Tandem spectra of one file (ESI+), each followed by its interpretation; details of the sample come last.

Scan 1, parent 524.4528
83.086 4 / 85.101 27 <C6H13+> / 87.044 8 <C4H7O2+> / 89.060 100 / 97.101 5 <C7H13+> / 105.070 4 <C8H9+> / 107.086 12 <C8H11+> / 117.091 4 / 121.101 4 / 131.086 8 <C10H11+> /
131.107 24 <C7H15O2+> / 147.102 5 <C7H15O3+> / 149.096 13 <C10H13O+> / 167.107 19 <C10H15O2+> / 203.083 16 / 257.248 17 <C16H33O2+> / 305.269 4 <C17H37O4+> / 315.290 15
Interpretation: Likely formula C28H58O7 ([M+NH4]+, ion C28H62NO7+). tR 11.7 min.

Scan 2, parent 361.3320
76.060 3 / 82.967 3 / 85.101 25 <C6H13+> / 89.060 21 / 91.054 7 <C7H7+> / 92.058 4 / 109.102 4 <C8H13+> / 117.091 8 <C6H13O2+> / 119.086 100 <C9H11+> / 120.089 58 /
129.018 11 / 133.086 5 / 151.097 11 <C6H15O4+> / 240.269 7 / 241.272 16 / 243.287 4 / 288.849 4
Interpretation: Likely formula C21H44O4 ([M+H]+, ion C21H45O4+). tR 11.7 min.
Structure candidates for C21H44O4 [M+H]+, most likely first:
2-[2-(2-pentadecoxyethoxy)ethoxy]ethanol, CCCCCCCCCCCCCCCOCCOCCOCCO: 0.34
2-[2-[2-(3,7,11-trimethyldodecoxy)ethoxy]ethoxy]ethanol, CC(C)CCCC(C)CCCC(C)CCOCCOCCOCCO: 0.04
none of these: 0.62

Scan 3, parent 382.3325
85.101 2 / 89.060 9 / 91.054 14 <C7H7+> / 107.070 13 <C4H11O3+> / 119.086 100 <C9H11+> / 247.227 11 <C14H31O3+ (loss of C9H13N)>
Interpretation: Ion formula probably C23H44NO3+. tR 11.7 min.

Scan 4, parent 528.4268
85.101 14 <C6H13+> / 87.044 3 / 89.060 18 / 91.054 17 <C7H7+> / 95.086 3 / 99.117 2 / 103.075 2 / 119.086 100 <C9H11+> / 131.107 2 / 133.086 6 /
133.101 2 / 141.164 2 / 185.190 3 / 207.095 4 / 229.217 5 <C14H29O2+> / 243.232 3 / 273.244 4 / 393.322 13 <C21H45O6+ (loss of C9H13N)>
Interpretation: Ion formula probably C30H58NO6+. tR 11.7 min.

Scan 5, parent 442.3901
81.070 10 <C6H9+> / 83.086 6 <C6H11+> / 85.101 7 <C6H13+> / 95.086 11 <C7H11+> / 97.101 7 <C7H13+> / 99.080 5 <C6H11O+> / 109.101 9 <C8H13+> / 117.091 44 <C6H13O2+> / 121.101 6 <C9H13+> / 123.117 6 <C9H15+> /
131.107 30 <C7H15O2+> / 135.117 6 <C10H15+> / 149.118 100 <C7H17O3+> / 175.148 5 <C13H19+> / 235.170 6 <C15H23O2+> / 265.253 6 <C18H33O+ (loss of C8H19NO3)> / 277.218 6 / 294.279 76 <C19H36NO+ (loss of C7H16O3)>
Interpretation: Ion formula probably C26H52NO4+. tR 11.8 min.

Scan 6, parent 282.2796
81.070 30 <C6H9+> / 83.086 51 <C6H11+ (loss of C12H25NO)> / 93.070 16 <C7H9+ (loss of C11H27NO)> / 95.086 36 <C7H11+ (loss of C11H25NO)> / 97.065 16 <C6H9O+ (loss of C12H27N)> / 97.101 52 <C7H13+ (loss of C11H23NO)> / 100.076 22 <C5H10NO+ (loss of C13H26)> / 107.086 15 <C8H11+ (loss of C10H25NO)> / 109.101 22 <C8H13+ (loss of C10H23NO)> / 111.081 15 <C7H11O+ (loss of C11H25N)> /
111.117 25 <C8H15+ (loss of C10H21NO)> / 114.091 20 <C6H12NO+ (loss of C12H24)> / 121.101 28 <C9H13+ (loss of C9H23NO)> / 135.117 32 <C10H15+ (loss of C8H21NO)> / 149.133 22 <C11H17+ (loss of C7H19NO)> / 247.242 37 <C18H31+ (loss of H2O + NH3)> / 265.253 34 <C18H33O+ (loss of NH3)> / 282.279 100 <precursor>
Interpretation: Composition C18H36NO+; not identified further. tR 11.8 min.

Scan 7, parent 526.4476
81.070 16 <C6H9+> / 83.086 15 <C6H11+> / 95.086 34 <C7H11+> / 97.101 17 <C7H13+> / 107.086 7 <C8H11+> / 109.101 30 <C8H13+> / 119.085 11 <C9H11+> / 133.101 13 <C10H13+> / 147.117 8 <C11H15+> / 151.148 8 <C11H19+> /
161.096 8 <C11H13O+> / 175.148 53 <C13H19+> / 193.159 37 <C13H21O+> / 210.186 7 <C13H24NO+> / 211.170 19 <C13H23O2+> / 228.196 100 <C13H26NO2+> / 229.179 6 <C13H25O3+> / 281.247 8 <C18H33O2+>
Interpretation: The ion is best explained as C31H60NO5+. tR 11.8 min.

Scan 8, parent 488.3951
81.070 4 <C6H9+> / 93.070 10 <C7H9+> / 107.086 9 <C8H11+> / 109.101 10 <C8H13+> / 111.080 7 <C7H11O+> / 119.086 4 <C9H11+> / 121.101 4 <C9H13+> / 123.080 17 <C8H11O+> / 123.117 4 <C9H15+> / 133.101 9 <C10H13+> /
135.080 6 <C9H11O+> / 151.112 23 <C10H15O+> / 153.091 100 <C9H13O2+> / 167.086 36 <C13H11+> / 167.107 3 / 175.112 9 <C12H15O+> / 193.122 17 <C12H17O2+> / 211.133 97 <C12H19O3+>
Interpretation: Composition C27H54NO6+; not identified further. tR 11.9 min.

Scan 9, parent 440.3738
85.101 12 <C6H13+> / 89.060 3 / 91.054 15 <C7H7+> / 119.086 100 <C9H11+> / 141.164 2 / 199.206 3 / 243.232 3 / 305.269 8 <C17H37O4+ (loss of C9H13N)>
Interpretation: Composition C26H50NO4+; not identified further. Class: Benzene and substituted derivatives. tR 12.0 min.

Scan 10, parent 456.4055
81.070 10 <C6H9+> / 83.086 11 <C6H11+> / 89.060 40 / 95.086 11 <C7H11+> / 97.101 6 <C7H13+> / 101.096 13 <C6H13O+> / 103.075 5 <C5H11O2+> / 107.070 48 <C4H11O3+> / 109.101 6 <C8H13+> / 121.101 7 <C9H13+> /
123.117 4 <C9H15+> / 135.117 5 <C10H15+> / 149.133 4 / 163.133 100 <C8H19O3+> / 182.191 4 / 265.252 4 <C18H33O+ (loss of C9H21NO3)> / 294.280 95 <C19H36NO+ (loss of C8H18O3)> / 309.279 8 <C20H37O2+ (loss of C7H17NO2)>
Interpretation: Ion formula probably C27H54NO4+. tR 12.0 min.

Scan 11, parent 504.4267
81.070 12 <C6H9+> / 83.049 100 <C5H7O+> / 83.086 11 <C6H11+> / 85.065 8 <C5H9O+> / 85.101 18 <C6H13+> / 89.060 23 / 95.086 10 <C7H11+> / 97.065 9 <C6H9O+> / 107.086 8 <C8H11+> / 109.101 11 <C8H13+> /
125.096 7 <C8H13O+> / 131.107 7 <C7H15O2+> / 139.112 9 <C9H15O+> / 141.091 14 <C8H13O2+> / 155.107 9 <C9H15O2+> / 169.123 11 <C10H17O2+> / 183.138 75 <C11H19O2+> / 305.269 16 <C17H37O4+ (loss of C11H21NO2)>
Interpretation: Likely formula C28H54O6 ([M+NH4]+, ion C28H58NO6+). tR 12.1 min.

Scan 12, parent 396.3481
85.101 13 <C6H13+> / 91.054 15 <C7H7+> / 119.086 100 <C9H11+> / 199.206 3 / 261.243 8 <C15H33O3+ (loss of C9H13N)>
Interpretation: Composition C24H46NO3+; not identified further. tR 12.1 min.

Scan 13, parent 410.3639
85.101 11 <C6H13+> / 89.060 8 / 105.070 14 <C8H9+> / 119.086 2 / 133.101 100 <C10H13+> / 261.243 3 / 393.325 2
Interpretation: Likely formula C25H44O3 ([M+NH4]+, ion C25H48NO3+). tR 12.4 min.

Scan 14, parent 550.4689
83.086 2 / 85.101 13 <C6H13+> / 87.044 3 / 87.081 2 / 89.060 20 / 131.107 3 / 141.164 2 / 171.138 3 / 185.154 100 <C11H21O2+> / 185.189 2 /
199.169 31 <C12H23O2+> / 229.216 3 / 298.347 2 / 550.461 2
Interpretation: Likely formula C30H60O7 ([M+NH4]+, ion C30H64NO7+). tR 12.4 min.
Structure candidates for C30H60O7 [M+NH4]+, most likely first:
CCCCCCCCCCOCCOCCOCCOCCOCCOC(=O)CCCCCCCCC: 0.13
CCCCCCCCCCCOCCOCCOCCOCCOCCOC(=O)CCCCCCCC (in silico): 0.09
none of these: 0.78

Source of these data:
Source given for the study: environmental samples
Instrument: Q Exactive
Preparation in this study: DOM extracted from seawater by solid-phase extraction (PPL cartridges); analysed by LC-MS on a Q Exactive.
Study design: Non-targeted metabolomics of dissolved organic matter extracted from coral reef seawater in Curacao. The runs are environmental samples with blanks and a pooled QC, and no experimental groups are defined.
This injection: extract: solid-phase extraction (PPL); material: coral reef seawater dissolved organic matter; method: Q Exactive LC-MS; setting: coral reef
Project: DOM - Curacao Coral Reef
